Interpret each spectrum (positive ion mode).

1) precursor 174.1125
**over 30%** 74.024 [C2H4NO2+ (loss of C6H12O)],156.102 [C8H14NO2+ (loss of H2O)],174.113 [C8H16NO3+ precursor]
**10 to 30%** 74.060 [C3H8NO+ (loss of C5H8O2)],83.086 [C6H11+ (loss of C2H5NO3)],118.050 [C4H8NO3+ (loss of C4H8)],148.977,151.937
**up to 10%** 128.107 [C7H14NO+ (loss of CH2O2)],157.105
C8H16NO3+; most likely C8H15NO3 as [M+H]+. No structure assigned. (p = 0.93). RT 6.1 min.

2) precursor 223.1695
**over 30%** 67.055 [C5H7+ (loss of C9H16O2)],81.070 [C6H9+ (loss of C8H14O2)],93.070 [C7H9+ (loss of C7H14O2)],95.086 [C7H11+ (loss of C7H12O2)],107.086 [C8H11+ (loss of C6H12O2)],109.101 [C8H13+ (loss of C6H10O2)],121.101 [C9H13+ (loss of C5H10O2)],163.148 [C12H19+ (loss of C2H4O2)],205.159 [C14H21O+ (loss of H2O)],223.169 [C14H23O2+ precursor]
The ion is C14H23O2+. (p = 1.00). RT 5.9 min.

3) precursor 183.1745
**over 30%** 67.055 [C5H7+ (loss of C7H16O)],81.070 [C6H9+ (loss of C6H14O)],95.086 [C7H11+ (loss of C5H12O)],109.101 [C8H13+ (loss of C4H10O)]
**10 to 30%** 55.055 [C4H7+ (loss of C8H16O)],83.086 [C6H11+ (loss of C6H12O)],123.080
**up to 10%** 69.070 [C5H9+ (loss of C7H14O)],97.101 [C7H13+ (loss of C5H10O)],113.964
C12H23O+; most likely C12H22O as [M+H]+. No structure assigned. (p = 0.94). RT 5.0 min.

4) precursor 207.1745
**over 30%** 95.086 [C7H11+ (loss of C7H12O)],133.101 [C10H13+ (loss of C4H10O)],189.164 [C14H21+ (loss of H2O)],207.174 [C14H23O+ precursor]
**10 to 30%** 81.070 [C6H9+ (loss of C8H14O)],93.070 [C7H9+ (loss of C7H14O)],107.086 [C8H11+ (loss of C6H12O)],109.101 [C8H13+ (loss of C6H10O)],119.086 [C9H11+ (loss of C5H12O)],147.117 [C11H15+ (loss of C3H8O)]
The ion is C14H23O+. (p = 1.00). RT 6.3 min.

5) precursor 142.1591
**over 30%** 69.070 [C5H9+ (loss of C4H11N)],72.937,83.085 [C6H11+ (loss of C3H9N)],113.964
**10 to 30%** 55.055 [C4H7+ (loss of C5H13N)],56.943,100.112 [C6H14N+ (loss of C3H6)],114.115,131.974,142.159 [C9H20N+ precursor]
The ion is C9H20N+. (p = 1.00). RT 6.3 min.

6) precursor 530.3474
**over 30%** 133.101 [C10H13+]
**10 to 30%** 85.065 [C5H9O+],149.096 [C10H13O+],171.102 [C9H15O3+],189.112 [C9H17O4+]
**up to 10%** 57.070 [C4H9+],91.054 [C7H7+],111.080 [C7H11O+],127.075 [C7H11O2+],153.091 [C9H13O2+]
The ion is C31H48NO6+. Likely class: Benzene and substituted derivatives. (p = 0.97). RT 7.4 min.

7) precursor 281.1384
**over 30%** 69.034 [C4H5O+],107.086 [C8H11+ (loss of C7H10O5)],135.080 [C9H11O+ (loss of C6H10O4)]
**10 to 30%** 57.034 [C3H5O+],61.029 [C2H5O2+],81.070 [C6H9+],83.049 [C5H7O+ (loss of C10H14O4)],85.029 [C4H5O2+ (loss of C11H16O3)],111.044 [C6H7O2+ (loss of C9H14O3)],119.085 [C9H11+ (loss of C6H10O5)]
The ion is C15H21O5+. (p = 1.00). RT 5.6 min.
Ranked candidates for C15H22O6 [M+H-H2O]+: Cc1ccc(C2OC(CO)C(O)C(C(O)CO)O2)cc1C 27% | Cc1ccc(C2OCC(O)C(C(O)C(O)CO)O2)cc1C 9% | Cc1ccc(C2OCC(O)C(C(O)C(O)CO)O2)c(C)c1 7% | something else 57%

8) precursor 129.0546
**over 30%** 55.055 [C4H7+ (loss of C2H2O3)],69.034 [C4H5O+ (loss of C2H4O2)],83.049 [C5H7O+ (loss of CH2O2)],111.044 [C6H7O2+ (loss of H2O)]
**10 to 30%** 69.070,82.065,83.086,112.076,129.055 [C6H9O3+ precursor]
**up to 10%** 111.081
C6H9O3+; most likely C6H8O3 as [M+H]+. No structure assigned. (p = 0.93). RT 6.0 min.
Ranked candidates for C6H8O3 [M+H]+: 2-Acetylbutyrolactone, CC(=O)C1CCOC1=O 11% | 5-acetyloxolan-2-one, CC(=O)C1CCC(=O)O1 6% | 3,3a,4,6a-tetrahydro-2H-furo[2,3-b]furan-5-one, O=C1CC2CCOC2O1 6% | something else 77%

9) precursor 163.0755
**over 30%** 105.033 [C7H5O+ (loss of C3H6O)]
**10 to 30%** 121.101,163.075 [C10H11O2+ precursor]
**up to 10%** 69.070,105.070 [C8H9+ (loss of C2H2O2)],107.085 [C8H11+ (loss of C2O2)],109.101,135.081,144.138,145.101
The ion is C10H11O2+. (p = 1.00). RT 6.5 min.
Ranked candidates for C10H10O2 [M+H]+: Allyl benzoate, C=CCOC(=O)c1ccccc1 20% | Benzoylacetone, CC(=O)CC(=O)c1ccccc1 10% | cyclopropyl benzoate, O=C(OC1CC1)c1ccccc1 6% | something else 64%

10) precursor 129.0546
**over 30%** 55.055 [C4H7+ (loss of C2H2O3)],69.034 [C4H5O+ (loss of C2H4O2)],83.049 [C5H7O+ (loss of CH2O2)]
**10 to 30%** 69.070,83.086,111.044 [C6H7O2+ (loss of H2O)],112.076,129.055 [C6H9O3+ precursor]
**up to 10%** 88.953,111.080
C6H9O3+; most likely C6H8O3 as [M+H]+. No structure assigned. (p = 0.94). RT 5.5 min.
Ranked candidates for C6H8O3 [M+H]+: 2-Acetylbutyrolactone, CC(=O)C1CCOC1=O 15% | 5-acetyloxolan-2-one, CC(=O)C1CCC(=O)O1 6% | 3,3a,4,6a-tetrahydro-2H-furo[2,3-b]furan-5-one, O=C1CC2CCOC2O1 6% | something else 73%

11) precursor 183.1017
**over 30%** 95.086 [C7H11+ (loss of C3H4O3)],109.101 [C8H13+ (loss of C2H2O3)],123.080 [C8H11O+ (loss of C2H4O2)]
**10 to 30%** 67.055 [C5H7+ (loss of C5H8O3)],81.070 [C6H9+ (loss of C4H6O3)],113.964,119.086 [C9H11+ (loss of CH2O2 + H2O)],125.096 [C8H13O+ (loss of C2H2O2)],137.096 [C9H13O+ (loss of CH2O2)],165.103
The ion is C10H15O3+. (p = 1.00). RT 6.6 min.

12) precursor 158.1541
**over 30%** 158.154 [C9H20NO+ precursor]
**10 to 30%** 58.066 [C3H8N+ (loss of C6H12O)]
**up to 10%** 55.935,57.070 [C4H9+ (loss of C5H11NO)],81.070 [C6H9+ (loss of C3H11NO)],102.091 [C5H12NO+ (loss of C4H8)],123.117 [C9H15+ (loss of H2O + NH3)],128.951,135.945,146.961
C9H20NO+; most likely C9H19NO as [M+H]+. No structure assigned. (p = 0.96). RT 5.8 min.
Ranked candidates for C9H19NO [M+H]+: 2,2,6,6-Tetramethyl-4-piperidinol, CC1(C)CC(O)CC(C)(C)N1 49% | 6-ethyl-2,2-dimethylpiperidin-4-ol, CCC1CC(O)CC(C)(C)N1 7% | 2,2,4,6-tetramethylpiperidin-4-ol, CC1CC(C)(O)CC(C)(C)N1 4% | something else 40%

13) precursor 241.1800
**over 30%** 57.070 [C4H9+ (loss of C10H16O3)],67.055 [C5H7+ (loss of C9H18O3)],71.086 [C5H11+ (loss of C9H14O3)],81.070 [C6H9+ (loss of C8H16O3)],123.117 [C9H15+ (loss of C5H10O3)],141.127 [C9H17O+ (loss of C5H8O2)],163.148 [C12H19+ (loss of C2H6O3)],181.159 [C12H21O+ (loss of C2H4O2)],241.180 [C14H25O3+ precursor]
**10 to 30%** 95.086 [C7H11+ (loss of C7H14O3)]
The ion is C14H25O3+. (p = 1.00). RT 5.9 min.

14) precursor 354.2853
**over 30%** 103.075 [C5H11O2+]
**10 to 30%** 59.050 [C3H7O+],87.044 [C4H7O2+]
**up to 10%** 73.915,101.096 [C6H13O+],108.045,300.192
C17H40NO6+; most likely C17H36O6 as [M+NH4]+. No structure assigned. Likely class: Organooxygen compounds. (p = 0.93). RT 5.7 min.
Ranked candidates for C17H36O6 [M+NH4]+: CCCCOCCOCCOCOCCOCCOCCCC 42% | something else 58%

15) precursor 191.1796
**over 30%** 93.070 [C7H9+ (loss of C7H14)],95.086 [C7H11+ (loss of C7H12)],107.086 [C8H11+ (loss of C6H12)],121.101 [C9H13+ (loss of C5H10)],135.117 [C10H15+ (loss of C4H8)],149.133 [C11H17+ (loss of C3H6)],163.112,191.180 [C14H23+ precursor]
**10 to 30%** 81.070 [C6H9+ (loss of C8H14)],109.101 [C8H13+ (loss of C6H10)]
The ion is C14H23+. (p = 1.00). RT 5.8 min.

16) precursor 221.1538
**over 30%** 161.133 [C12H17+ (loss of C2H4O2)],221.154 [C14H21O2+ precursor]
**10 to 30%** 95.086 [C7H11+ (loss of C7H10O2)],105.070 [C8H9+ (loss of C6H12O2)],119.085 [C9H11+ (loss of C5H10O2)],133.101 [C10H13+ (loss of C4H8O2)],175.148 [C13H19+ (loss of CH2O2)],203.142 [C14H19O+ (loss of H2O)]
**up to 10%** 81.070 [C6H9+ (loss of C8H12O2)],91.054 [C7H7+ (loss of C7H14O2)]
C14H21O2+; most likely C14H20O2 as [M+H]+. No structure assigned. (p = 0.83). RT 5.4 min.

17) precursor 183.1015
**over 30%** 123.080 [C8H11O+ (loss of C2H4O2)]
**10 to 30%** 95.085 [C7H11+ (loss of C3H4O3)],109.065 [C7H9O+ (loss of C3H6O2)],109.101 [C8H13+ (loss of C2H2O3)],113.964,119.085 [C9H11+ (loss of CH2O2 + H2O)],123.117,131.974,137.096 [C9H13O+ (loss of CH2O2)],165.102
C10H15O3+; most likely C10H14O3 as [M+H]+. No structure assigned. (p = 0.82). RT 8.1 min.

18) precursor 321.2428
**over 30%** 303.232 [C20H31O2+ (loss of H2O)]
**10 to 30%** 95.086 [C7H11+],107.085 [C8H11+],275.237 [C19H31O+ (loss of CH2O2)],321.242 [C20H33O3+ precursor]
**up to 10%** 79.054 [C6H7+],105.070 [C8H9+],119.085 [C9H11+],179.143 [C12H19O+ (loss of C8H14O2)],191.142 [C13H19O+ (loss of C7H14O2)]
C20H33O3+; most likely C20H32O3 as [M+H]+. No structure assigned. (p = 0.97). RT 5.3 min.

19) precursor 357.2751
**over 30%** 84.044 [C4H6NO+],129.066 [C5H9N2O2+],130.050 [C5H8NO3+],147.077 [C5H11N2O3+]
**10 to 30%** 83.061 [C4H7N2+],101.071 [C4H9N2O+],228.233 [C14H30NO+ (loss of C5H7NO3)]
**up to 10%** 95.086 [C7H11+],109.101 [C8H13+],202.970
Level 2: Gln-C14:0 | C19H36N2O4 | [M+H]+ | CCCCCCCCCCCCCC(=O)NC(CCC(N)=O)C(=O)O Chain isomers are possible. RT 6.0 min.

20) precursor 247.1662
**over 30%** 124.087 [C6H10N3+ (loss of C6H9N3)]
**up to 10%** 102.091,107.085 [C8H11+ (loss of C4H8N6)],115.995,141.818,148.087 [C8H10N3+ (loss of C4H9N3)]
The ion is C12H19N6+. (p = 0.97). RT 7.8 min.

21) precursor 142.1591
**over 30%** 55.055 [C4H7+ (loss of C5H13N)],69.070 [C5H9+ (loss of C4H11N)],83.086 [C6H11+ (loss of C3H9N)],113.964,142.159 [C9H20N+ precursor]
**10 to 30%** 56.943,72.081 [C4H10N+ (loss of C5H10)],72.938,114.115,131.974
The ion is C9H20N+. (p = 1.00). RT 6.9 min.

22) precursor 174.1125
**over 30%** 74.024 [C2H4NO2+ (loss of C6H12O)],118.050 [C4H8NO3+ (loss of C4H8)],156.102 [C8H14NO2+ (loss of H2O)],174.113 [C8H16NO3+ precursor]
**10 to 30%** 83.086 [C6H11+ (loss of C2H5NO3)]
**up to 10%** 74.060 [C3H8NO+ (loss of C5H8O2)],119.086,128.107 [C7H14NO+ (loss of CH2O2)],151.938,157.105
C8H16NO3+; most likely C8H15NO3 as [M+H]+. No structure assigned. Likely class: Carboxylic acids and derivatives. (p = 0.94). RT 6.6 min.

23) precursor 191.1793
**over 30%** 93.070 [C7H9+ (loss of C7H14)],107.085 [C8H11+ (loss of C6H12)],121.101 [C9H13+ (loss of C5H10)],135.117 [C10H15+ (loss of C4H8)],163.112,191.179 [C14H23+ precursor]
**10 to 30%** 67.055 [C5H7+ (loss of C9H16)],79.054 [C6H7+ (loss of C8H16)],95.085 [C7H11+ (loss of C7H12)],109.101 [C8H13+ (loss of C6H10)]
The ion is C14H23+. (p = 1.00). RT 6.7 min.

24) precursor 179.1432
**over 30%** 123.080 [C8H11O+ (loss of C4H8)],137.096 [C9H13O+ (loss of C3H6)],179.143 [C12H19O+ precursor]
**10 to 30%** 57.070 [C4H9+ (loss of C8H10O)],81.070 [C6H9+ (loss of C6H10O)],95.086 [C7H11+ (loss of C5H8O)],109.065 [C7H9O+ (loss of C5H10)],133.101 [C10H13+ (loss of C2H6O)],151.123,161.133 [C12H17+ (loss of H2O)]
The ion is C12H19O+. This ion alone may not settle the call. (p = 0.97). RT 5.6 min.

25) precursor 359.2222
**over 30%** 341.211 [C22H29O3+ (loss of H2O)]
**10 to 30%** 257.155,342.216
**up to 10%** 56.087,91.869,118.863,191.111,265.080,326.189
C22H31O4+; most likely C22H30O4 as [M+H]+. No structure assigned. Likely class: Benzopyrans. (p = 0.96). RT 7.9 min.
Ranked candidates for C22H30O4 [M+H]+: delta(9)-Tetrahydrocannabinolic acid, CCCCCc1cc2c(c(O)c1C(=O)O)C1C=C(C)CCC1C(C)(C)O2 44% | CCCCCc1cc2c(c(O)c1C(=O)O)C1C3C(CCC3(C)O2)C1(C)C 12% | CCCCCc1cc2c3c(c1C(=O)O)OC1(C)CCC(C3C1)C(C)(C)O2 8% | Thca-b, CCCCCc1cc(O)c2c(c1C(=O)O)OC(C)(C)C1CCC(C)=CC21 6% | CCCCc1cc2c(c(O)c1C(=O)O)C1(C)C=C(C)CCC1C(C)(C)O2 6% | something else 24%

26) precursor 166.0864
**over 30%** 84.960,120.081 [C8H10N+ (loss of CH2O2)],166.086 [C9H12NO2+ precursor]
**10 to 30%** 107.085 [C8H11+ (loss of CHNO2)],109.101,123.081 [C8H11O+ (loss of HNCO)],124.087
**up to 10%** 109.065 [C7H9O+ (loss of C2H3NO)],123.117,149.096
C9H12NO2+; most likely C9H11NO2 as [M+H]+. No structure assigned. (p = 0.90). RT 6.8 min.

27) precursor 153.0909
**over 30%** 93.070 [C7H9+ (loss of C2H4O2)],111.080 [C7H11O+ (loss of C2H2O)],153.091 [C9H13O2+ precursor]
**10 to 30%** 96.081,107.085 [C8H11+ (loss of CH2O2)],108.081,109.065 [C7H9O+ (loss of C2H4O)],125.096 [C8H13O+ (loss of CO)],135.080 [C9H11O+ (loss of H2O)],136.075
The ion is C9H13O2+. (p = 1.00). RT 7.8 min.

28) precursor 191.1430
**over 30%** 163.112 [C11H15O+ (loss of C2H4)],191.143 [C13H19O+ precursor]
**10 to 30%** 57.070 [C4H9+ (loss of C9H10O)],105.070 [C8H9+ (loss of C5H10O)],135.117 [C10H15+ (loss of C3H4O)],161.096 [C11H13O+ (loss of C2H6)],174.149
**up to 10%** 107.085 [C8H11+ (loss of C5H8O)],121.101 [C9H13+ (loss of C4H6O)],132.081
The ion is C13H19O+. (p = 0.96). RT 7.8 min.

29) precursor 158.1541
**over 30%** 158.154 [C9H20NO+ precursor]
**10 to 30%** 58.066 [C3H8N+ (loss of C6H12O)],123.117 [C9H15+ (loss of H2O + NH3)]
**up to 10%** 55.935,57.070 [C4H9+ (loss of C5H11NO)],85.065 [C5H9O+ (loss of C4H11N)],102.091 [C5H12NO+ (loss of C4H8)],128.951,140.107,146.961
C9H20NO+; most likely C9H19NO as [M+H]+. No structure assigned. (p = 0.95). RT 6.4 min.
Ranked candidates for C9H19NO [M+H]+: 2,2,6,6-Tetramethyl-4-piperidinol, CC1(C)CC(O)CC(C)(C)N1 49% | 6-ethyl-2,2-dimethylpiperidin-4-ol, CCC1CC(O)CC(C)(C)N1 7% | 2,2,4,6-tetramethylpiperidin-4-ol, CC1CC(C)(O)CC(C)(C)N1 4% | something else 40%

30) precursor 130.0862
**over 30%** 69.070 [C5H9+ (loss of CH3NO2)],84.081 [C5H10N+ (loss of CH2O2)],112.076 [C6H10NO+ (loss of H2O)],130.087 [C6H12NO2+ precursor]
**10 to 30%** 55.055 [C4H7+ (loss of C2H5NO2)],57.070 [C4H9+ (loss of C2H3NO2)],74.097 [C4H12N+ (loss of C2O2)],83.049 [C5H7O+ (loss of CH5NO)],84.044 [C4H6NO+ (loss of C2H6O)],97.065
The ion is C6H12NO2+. Likely class: Organonitrogen compounds. (p = 1.00). RT 8.1 min.

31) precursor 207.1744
**over 30%** 133.101 [C10H13+ (loss of C4H10O)],189.164 [C14H21+ (loss of H2O)],207.175 [C14H23O+ precursor]
**10 to 30%** 67.055 [C5H7+ (loss of C9H16O)],81.070 [C6H9+ (loss of C8H14O)],95.086 [C7H11+ (loss of C7H12O)],107.086 [C8H11+ (loss of C6H12O)],109.101 [C8H13+ (loss of C6H10O)],119.085 [C9H11+ (loss of C5H12O)],147.116 [C11H15+ (loss of C3H8O)]
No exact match. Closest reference: b-Caryophyllene oxide, C=C1CCC2OC2(C)CCC2C1CC2(C)C ([M+H]+ 221.1900), shifted by -14.0157 (-CH2). Likely C14H22O, observed as [M+H]+. Probably one CH2 fewer (demethylated form or lower homolog); the site is not known. The link is tentative. RT 5.4 min.

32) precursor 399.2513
**over 30%** 55.055 [C4H7+],57.070 [C4H9+],83.086 [C6H11+],101.096 [C6H13O+],199.073 [C6H16O5P+]
**10 to 30%** 59.050 [C3H7O+],98.984 [H4O4P+],143.011 [C2H8O5P+],299.162 [C12H28O6P+ (loss of C6H12O)]
**up to 10%** 360.157
C18H39O7P, seen as [M+H]+; assigned to Tri(butoxyethyl)phosphate, CCCCOCCOP(=O)(OCCOCCCC)OCCOCCCC. Likely class: Organic phosphoric acids and derivatives. (p = 0.97). RT 6.5 min.
Ranked candidates for C18H39O7P [M+H]+: Tri(butoxyethyl)phosphate, CCCCOCCOP(=O)(OCCOCCCC)OCCOCCCC 97% | something else 3%

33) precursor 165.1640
**over 30%** 67.055 [C5H7+ (loss of C7H14)],81.070 [C6H9+ (loss of C6H12)],95.086 [C7H11+ (loss of C5H10)],109.101 [C8H13+ (loss of C4H8)]
**10 to 30%** 165.164 [C12H21+ precursor]
**up to 10%** 55.055 [C4H7+ (loss of C8H14)],69.070 [C5H9+ (loss of C7H12)],83.086 [C6H11+ (loss of C6H10)],123.081,123.117 [C9H15+ (loss of C3H6)]
The ion is C12H21+. (p = 1.00). RT 6.2 min.

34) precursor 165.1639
**over 30%** 67.055 [C5H7+ (loss of C7H14)],81.070 [C6H9+ (loss of C6H12)],95.086 [C7H11+ (loss of C5H10)],109.101 [C8H13+ (loss of C4H8)]
**10 to 30%** 55.055 [C4H7+ (loss of C8H14)],123.081,123.117 [C9H15+ (loss of C3H6)],124.087,165.164 [C12H21+ precursor]
**up to 10%** 83.086 [C6H11+ (loss of C6H10)]
The ion is C12H21+. (p = 1.00). RT 4.9 min.
Ranked candidates for C12H22O [M+H-H2O]+: Geosmin, CC1CCCC2(C)CCCCC12O 6% | dodeca-3,5-dien-2-ol, CCCCCCC=CC=CC(C)O 6% | CCC=CC=CC(O)CCCCC (in silico) 3% | something else 85%

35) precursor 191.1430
**over 30%** 121.101 [C9H13+ (loss of C4H6O)],163.112 [C11H15O+ (loss of C2H4)],191.143 [C13H19O+ precursor]
**10 to 30%** 57.071 [C4H9+ (loss of C9H10O)],79.055 [C6H7+ (loss of C7H12O)],93.070 [C7H9+ (loss of C6H10O)],107.086 [C8H11+ (loss of C5H8O)],109.102 [C8H13+ (loss of C5H6O)],135.117 [C10H15+ (loss of C3H4O)],161.097 [C11H13O+ (loss of C2H6)]
The ion is C13H19O+. (p = 0.96). RT 6.8 min.

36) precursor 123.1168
**over 30%** 81.070 [C6H9+ (loss of C3H6)]
**10 to 30%** 67.055 [C5H7+ (loss of C4H8)],95.086 [C7H11+ (loss of C2H4)],123.117 [C9H15+ precursor]
**up to 10%** 55.055,57.070,79.054 [C6H7+ (loss of C3H8)],82.073
The ion is C9H15+. (p = 1.00). RT 6.3 min.

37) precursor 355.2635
**over 30%** 355.263 [C24H35O2+ precursor]
**10 to 30%** 145.101 [C11H13+],159.117 [C12H15+ (loss of C12H20O2)],213.163 [C16H21+ (loss of C8H14O2)]
**up to 10%** 95.085 [C7H11+],107.086 [C8H11+],119.086 [C9H11+],133.101 [C10H13+],147.117 [C11H15+],161.133 [C12H17+ (loss of C12H18O2)]
The ion is C24H35O2+. Likely class: Steroids and steroid derivatives. (p = 1.00). RT 5.0 min.

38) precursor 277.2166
**over 30%** 93.070 [C7H9+ (loss of C11H20O2)],107.086 [C8H11+ (loss of C10H18O2)],121.101 [C9H13+ (loss of C9H16O2)],135.117 [C10H15+ (loss of C8H14O2)],149.132 [C11H17+ (loss of C7H12O2)],277.216 [C18H29O2+ precursor]
**10 to 30%** 67.055 [C5H7+],81.070 [C6H9+ (loss of C12H20O2)],95.086 [C7H11+ (loss of C11H18O2)],109.101 [C8H13+ (loss of C10H16O2)]
The ion is C18H29O2+. Likely class: Fatty Acyls. (p = 1.00). RT 4.9 min.

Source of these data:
Sample origin: Pseudomonas psychrophila
MS platform: Q Exactive
Preparation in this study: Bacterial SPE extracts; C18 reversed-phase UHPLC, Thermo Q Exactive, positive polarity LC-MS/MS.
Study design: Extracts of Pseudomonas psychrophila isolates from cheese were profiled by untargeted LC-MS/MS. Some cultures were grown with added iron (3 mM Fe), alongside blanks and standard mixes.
Treatment: 3 mM iron added
Method: C18 RP, positive, Q Exactive
Dose: 3 mM
Title: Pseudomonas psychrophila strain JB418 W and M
